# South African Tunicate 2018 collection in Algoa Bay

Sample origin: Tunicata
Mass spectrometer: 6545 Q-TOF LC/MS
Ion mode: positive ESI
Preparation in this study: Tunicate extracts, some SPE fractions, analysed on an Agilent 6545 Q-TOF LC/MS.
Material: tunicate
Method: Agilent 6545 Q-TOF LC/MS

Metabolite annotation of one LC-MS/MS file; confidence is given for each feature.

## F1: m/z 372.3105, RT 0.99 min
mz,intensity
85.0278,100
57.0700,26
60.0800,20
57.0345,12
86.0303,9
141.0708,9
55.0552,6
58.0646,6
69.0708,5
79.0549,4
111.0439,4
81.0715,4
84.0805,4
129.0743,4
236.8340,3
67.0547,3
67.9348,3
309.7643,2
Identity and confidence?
Composition C21H42NO4+; not identified further. Likely class: Fatty Acyls.
Peak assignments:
- m/z 57.0700 C4H9+
- m/z 58.0646 C3H8N+
- m/z 60.0800 C3H10N+
- m/z 69.0708 C5H9+
- m/z 79.0549 C6H7+
- m/z 85.0278 C4H5O2+
- m/z 111.0439 C6H7O2+

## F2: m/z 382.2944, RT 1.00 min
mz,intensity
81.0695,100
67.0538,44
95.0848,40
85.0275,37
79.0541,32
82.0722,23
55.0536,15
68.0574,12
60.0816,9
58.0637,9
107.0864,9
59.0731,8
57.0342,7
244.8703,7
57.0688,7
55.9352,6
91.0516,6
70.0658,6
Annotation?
Composition C22H40NO4+; not identified further.
Peak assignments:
- m/z 55.0536 C4H7+
- m/z 57.0342 C3H5O+
- m/z 60.0816 C3H10N+
- m/z 67.0538 C5H7+
- m/z 70.0658 C4H8N+
- m/z 79.0541 C6H7+
- m/z 81.0695 C6H9+
- m/z 85.0275 C4H5O2+
- m/z 95.0848 C7H11+
- m/z 107.0864 C8H11+

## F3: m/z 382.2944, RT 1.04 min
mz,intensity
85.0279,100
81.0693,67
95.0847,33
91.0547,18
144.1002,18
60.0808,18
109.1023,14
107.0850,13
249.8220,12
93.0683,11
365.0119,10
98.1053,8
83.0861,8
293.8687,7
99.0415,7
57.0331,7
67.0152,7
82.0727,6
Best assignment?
Composition C22H40NO4+; not identified further.
Peak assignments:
- m/z 57.0331 C3H5O+
- m/z 60.0808 C3H10N+
- m/z 81.0693 C6H9+
- m/z 83.0861 C6H11+
- m/z 85.0279 C4H5O2+
- m/z 91.0547 C7H7+
- m/z 95.0847 C7H11+
- m/z 107.0850 C8H11+

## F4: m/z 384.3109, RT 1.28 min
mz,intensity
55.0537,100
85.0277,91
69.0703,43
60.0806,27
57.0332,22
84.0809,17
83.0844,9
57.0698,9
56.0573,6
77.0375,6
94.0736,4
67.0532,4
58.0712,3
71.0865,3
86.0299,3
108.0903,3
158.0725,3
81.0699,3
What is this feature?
Composition C22H42NO4+; not identified further. Likely class: Fatty Acyls.
Peak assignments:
- m/z 55.0537 C4H7+
- m/z 57.0332 C3H5O+
- m/z 57.0698 C4H9+
- m/z 60.0806 C3H10N+
- m/z 69.0703 C5H9+
- m/z 84.0809 C5H10N+
- m/z 85.0277 C4H5O2+

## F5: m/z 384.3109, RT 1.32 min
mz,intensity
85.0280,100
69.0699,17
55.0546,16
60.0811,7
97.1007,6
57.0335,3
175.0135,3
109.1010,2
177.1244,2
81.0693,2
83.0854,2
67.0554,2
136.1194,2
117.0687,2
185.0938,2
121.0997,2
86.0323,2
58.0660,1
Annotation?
Composition C22H42NO4+; not identified further. Likely class: Fatty Acyls.
Peak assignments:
- m/z 55.0546 C4H7+
- m/z 60.0811 C3H10N+
- m/z 69.0699 C5H9+
- m/z 85.0280 C4H5O2+
- m/z 97.1007 C7H13+

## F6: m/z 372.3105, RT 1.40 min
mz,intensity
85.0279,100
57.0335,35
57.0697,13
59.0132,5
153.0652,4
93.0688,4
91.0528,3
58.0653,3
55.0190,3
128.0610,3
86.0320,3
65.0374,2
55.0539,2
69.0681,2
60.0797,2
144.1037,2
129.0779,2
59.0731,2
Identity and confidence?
[M]+ of C21H42NO4. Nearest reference: CAR 14:0; the fit is partial. Branching and the place of the chain on the backbone are not determined. Class: acylcarnitine.
Peak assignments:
- m/z 57.0335 C3H5O+
- m/z 57.0697 C4H9+
- m/z 58.0653 C3H8N+
- m/z 85.0279 C4H5O2+

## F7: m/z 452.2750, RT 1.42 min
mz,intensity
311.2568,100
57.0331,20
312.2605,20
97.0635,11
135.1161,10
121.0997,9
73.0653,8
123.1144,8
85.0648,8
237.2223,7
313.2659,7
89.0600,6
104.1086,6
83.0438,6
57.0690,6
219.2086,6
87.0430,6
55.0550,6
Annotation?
lysophosphatidylethanolamine; LPE 16:1; C21H42NO7P; [M+H]+.
Peak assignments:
- m/z 55.0550 C4H7+
- m/z 57.0331 C3H5O+
- m/z 57.0690 C4H9+
- m/z 73.0653 C4H9O+
- m/z 85.0648 C5H9O+
- m/z 89.0600 C4H9O2+
- m/z 135.1161 C10H15+
- m/z 237.2223 C16H29O+
- m/z 311.2568 C19H35O3+

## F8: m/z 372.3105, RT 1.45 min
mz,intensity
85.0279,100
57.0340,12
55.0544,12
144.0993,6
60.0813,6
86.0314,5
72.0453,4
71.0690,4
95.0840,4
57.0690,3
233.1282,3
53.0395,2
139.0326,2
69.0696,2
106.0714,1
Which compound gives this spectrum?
Lipid CAR 14:0 (C21H42NO4, [M]+), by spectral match. Branching and the place of the chain on the backbone are not determined. Compound class: acylcarnitine.
Peak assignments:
- m/z 57.0340 C3H5O+
- m/z 57.0690 C4H9+
- m/z 60.0813 C3H10N+
- m/z 69.0696 C5H9+
- m/z 85.0279 C4H5O2+

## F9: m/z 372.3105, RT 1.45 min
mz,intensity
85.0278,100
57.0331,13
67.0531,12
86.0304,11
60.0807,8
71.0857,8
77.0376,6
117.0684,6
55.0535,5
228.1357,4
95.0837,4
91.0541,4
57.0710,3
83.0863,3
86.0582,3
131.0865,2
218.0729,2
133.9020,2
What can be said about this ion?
Tentative: CAR 14:0 (C21H41NO4, [M+H]+). Compound class: acylcarnitine.
Peak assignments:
- m/z 57.0331 C3H5O+
- m/z 60.0807 C3H10N+
- m/z 71.0857 C5H11+
- m/z 85.0278 C4H5O2+

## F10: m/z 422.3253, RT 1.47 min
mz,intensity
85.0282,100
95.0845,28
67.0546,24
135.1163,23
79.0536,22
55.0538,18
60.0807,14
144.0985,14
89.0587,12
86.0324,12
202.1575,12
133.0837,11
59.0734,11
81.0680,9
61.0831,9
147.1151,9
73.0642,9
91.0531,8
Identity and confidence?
Composition C25H44NO4+; not identified further. Likely class: Fatty Acyls.
Peak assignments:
- m/z 55.0538 C4H7+
- m/z 60.0807 C3H10N+
- m/z 67.0546 C5H7+
- m/z 73.0642 C4H9O+
- m/z 79.0536 C6H7+
- m/z 85.0282 C4H5O2+
- m/z 135.1163 C10H15+

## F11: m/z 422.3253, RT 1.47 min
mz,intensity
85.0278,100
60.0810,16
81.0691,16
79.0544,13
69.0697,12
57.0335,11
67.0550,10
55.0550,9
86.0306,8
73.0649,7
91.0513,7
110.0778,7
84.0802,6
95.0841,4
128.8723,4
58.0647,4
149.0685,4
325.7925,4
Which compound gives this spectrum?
Composition C25H44NO4+; not identified further. Likely class: Fatty Acyls.
Peak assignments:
- m/z 55.0550 C4H7+
- m/z 57.0335 C3H5O+
- m/z 60.0810 C3H10N+
- m/z 67.0550 C5H7+
- m/z 69.0697 C5H9+
- m/z 73.0649 C4H9O+
- m/z 79.0544 C6H7+
- m/z 81.0691 C6H9+
- m/z 84.0802 C5H10N+
- m/z 85.0278 C4H5O2+

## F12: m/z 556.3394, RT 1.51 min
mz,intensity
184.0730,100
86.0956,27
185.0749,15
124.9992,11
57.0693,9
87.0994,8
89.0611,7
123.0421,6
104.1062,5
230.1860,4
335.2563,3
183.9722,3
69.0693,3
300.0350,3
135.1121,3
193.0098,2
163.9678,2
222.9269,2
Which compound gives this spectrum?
Lipid: LPC 21:5 (C29H50NO7P, [M+H]+).
Peak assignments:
- m/z 57.0693 C4H9+
- m/z 86.0956 C5H12N+
- m/z 104.1062 C5H14NO+
- m/z 124.9992 C2H6O4P+
- m/z 184.0730 C5H15NO4P+

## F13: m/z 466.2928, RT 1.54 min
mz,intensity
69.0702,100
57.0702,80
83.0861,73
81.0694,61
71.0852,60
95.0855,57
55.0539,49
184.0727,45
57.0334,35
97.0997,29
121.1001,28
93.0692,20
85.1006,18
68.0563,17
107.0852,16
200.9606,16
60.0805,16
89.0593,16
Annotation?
Composition C22H45NO7P+; not identified further. Likely class: Glycerophospholipids.
Peak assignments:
- m/z 55.0539 C4H7+
- m/z 57.0334 C3H5O+
- m/z 57.0702 C4H9+
- m/z 60.0805 C3H10N+
- m/z 69.0702 C5H9+
- m/z 71.0852 C5H11+
- m/z 81.0694 C6H9+
- m/z 83.0861 C6H11+
- m/z 85.1006 C6H13+
- m/z 89.0593 C4H9O2+
- m/z 93.0692 C7H9+
- m/z 95.0855 C7H11+
- m/z 107.0852 C8H11+
- m/z 121.1001 C9H13+
- m/z 184.0727 C5H15NO4P+

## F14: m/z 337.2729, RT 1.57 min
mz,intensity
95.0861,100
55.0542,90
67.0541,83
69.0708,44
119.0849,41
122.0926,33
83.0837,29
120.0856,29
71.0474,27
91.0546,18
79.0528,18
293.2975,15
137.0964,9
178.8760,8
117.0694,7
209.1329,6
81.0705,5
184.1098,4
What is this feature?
Composition C21H37O3+; not identified further.
Peak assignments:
- m/z 55.0542 C4H7+
- m/z 67.0541 C5H7+
- m/z 69.0708 C5H9+
- m/z 81.0705 C6H9+
- m/z 91.0546 C7H7+
- m/z 95.0861 C7H11+
- m/z 117.0694 C9H9+
- m/z 119.0849 C9H11+
- m/z 137.0964 C9H13O+

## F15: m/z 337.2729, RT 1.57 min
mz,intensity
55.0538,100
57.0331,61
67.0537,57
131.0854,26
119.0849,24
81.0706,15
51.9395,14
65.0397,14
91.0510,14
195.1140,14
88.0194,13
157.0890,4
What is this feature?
Composition C21H37O3+; not identified further.
Peak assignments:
- m/z 55.0538 C4H7+
- m/z 57.0331 C3H5O+
- m/z 67.0537 C5H7+
- m/z 81.0706 C6H9+
- m/z 119.0849 C9H11+
- m/z 131.0854 C10H11+

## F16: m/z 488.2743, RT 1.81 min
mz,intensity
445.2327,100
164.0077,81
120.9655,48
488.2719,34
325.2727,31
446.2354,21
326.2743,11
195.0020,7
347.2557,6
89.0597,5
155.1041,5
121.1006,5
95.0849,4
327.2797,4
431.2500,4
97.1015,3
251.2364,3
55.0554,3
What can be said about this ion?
Likely formula C22H44NO7P ([M+Na]+, ion C22H44NNaO7P+). Likely class: Glycerophospholipids.
Peak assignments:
- m/z 89.0597 C4H9O2+
- m/z 95.0849 C7H11+
- m/z 121.1006 C9H13+
- m/z 155.1041 C7H16NaO2+
- m/z 164.0077 C2H8NNaO4P+
- m/z 195.0020 C3H9NaO6P+
- m/z 347.2557 C20H36NaO3+
- m/z 445.2327 C20H39NaO7P+ (C2H5N lost)
- m/z 488.2719 C22H44NNaO7P+ precursor

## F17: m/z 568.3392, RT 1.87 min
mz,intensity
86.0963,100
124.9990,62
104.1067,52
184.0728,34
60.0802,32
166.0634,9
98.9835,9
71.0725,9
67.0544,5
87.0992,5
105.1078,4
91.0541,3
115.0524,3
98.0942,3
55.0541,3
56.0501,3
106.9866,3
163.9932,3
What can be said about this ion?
Lipid: LPC 22:6 (C30H50NO7P, [M+H]+).
Peak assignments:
- m/z 60.0802 C3H10N+
- m/z 67.0544 C5H7+
- m/z 86.0963 C5H12N+
- m/z 98.9835 H4O4P+
- m/z 104.1067 C5H14NO+
- m/z 124.9990 C2H6O4P+
- m/z 166.0634 C5H13NO3P+
- m/z 184.0728 C5H15NO4P+

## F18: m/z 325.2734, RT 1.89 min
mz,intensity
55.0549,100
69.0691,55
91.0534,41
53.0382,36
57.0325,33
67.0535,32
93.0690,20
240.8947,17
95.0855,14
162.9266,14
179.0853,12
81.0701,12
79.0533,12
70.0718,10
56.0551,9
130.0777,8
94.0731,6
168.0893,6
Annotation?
Composition C20H37O3+; not identified further. Possibly formed in the source.
Peak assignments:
- m/z 53.0382 C4H5+
- m/z 55.0549 C4H7+
- m/z 57.0325 C3H5O+
- m/z 67.0535 C5H7+
- m/z 69.0691 C5H9+
- m/z 79.0533 C6H7+
- m/z 81.0701 C6H9+
- m/z 91.0534 C7H7+
- m/z 93.0690 C7H9+
- m/z 95.0855 C7H11+

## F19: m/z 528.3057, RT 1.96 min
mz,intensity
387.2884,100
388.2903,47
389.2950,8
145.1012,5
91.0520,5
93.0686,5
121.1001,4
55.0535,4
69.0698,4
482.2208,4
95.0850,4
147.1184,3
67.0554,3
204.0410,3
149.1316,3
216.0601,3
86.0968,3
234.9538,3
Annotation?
lysophosphatidylethanolamine; LPE 22:5; C27H46NO7P; [M+H]+. The chain is known only by its carbons and double bonds.
Peak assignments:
- m/z 55.0535 C4H7+
- m/z 145.1012 C11H13+
- m/z 387.2884 C25H39O3+

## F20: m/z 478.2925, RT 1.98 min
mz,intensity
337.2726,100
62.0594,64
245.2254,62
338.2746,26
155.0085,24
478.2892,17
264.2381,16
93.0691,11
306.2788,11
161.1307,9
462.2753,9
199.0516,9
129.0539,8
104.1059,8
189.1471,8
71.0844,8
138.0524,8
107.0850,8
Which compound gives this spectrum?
Level 3: LPE 18:2 | C23H44NO7P | [M+H]+.
Peak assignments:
- m/z 62.0594 C2H8NO+
- m/z 93.0691 C7H9+
- m/z 107.0850 C8H11+
- m/z 129.0539 C6H9O3+
- m/z 199.0516 C9H12O3P+
- m/z 245.2254 C18H29+
- m/z 306.2788 C20H36NO+
- m/z 337.2726 C21H37O3+
- m/z 478.2892 C23H45NO7P+ precursor
